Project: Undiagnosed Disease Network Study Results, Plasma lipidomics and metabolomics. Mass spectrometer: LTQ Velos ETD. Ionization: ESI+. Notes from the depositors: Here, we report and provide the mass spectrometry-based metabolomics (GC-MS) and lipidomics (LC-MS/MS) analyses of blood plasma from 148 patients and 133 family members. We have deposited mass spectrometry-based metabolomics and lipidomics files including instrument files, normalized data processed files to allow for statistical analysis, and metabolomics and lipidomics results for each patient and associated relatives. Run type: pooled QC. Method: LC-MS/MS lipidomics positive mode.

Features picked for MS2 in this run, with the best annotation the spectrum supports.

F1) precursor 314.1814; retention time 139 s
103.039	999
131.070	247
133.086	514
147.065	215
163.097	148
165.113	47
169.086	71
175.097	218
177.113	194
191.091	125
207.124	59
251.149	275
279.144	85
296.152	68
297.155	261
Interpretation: C12H28NO8+; most likely C12H24O8 as [M+NH4]+. No structure assigned. (p = 0.95)

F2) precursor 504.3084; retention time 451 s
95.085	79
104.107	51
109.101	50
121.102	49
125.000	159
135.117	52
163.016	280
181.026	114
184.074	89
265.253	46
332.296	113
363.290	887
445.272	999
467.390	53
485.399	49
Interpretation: The ion is C25H47NO7P+. (p = 1.00)

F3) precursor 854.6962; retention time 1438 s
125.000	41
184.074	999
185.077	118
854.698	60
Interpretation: [M+H]+ of PC O-42:3, C50H96NO7P (rule-based lipid annotation). Only the total of carbons and double bonds is known.

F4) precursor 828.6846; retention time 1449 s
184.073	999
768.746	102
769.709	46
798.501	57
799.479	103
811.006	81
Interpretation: Lipid: PC O-40:2 (C48H94NO7P, [M+H]+). Sum composition; the individual chains are not resolved.
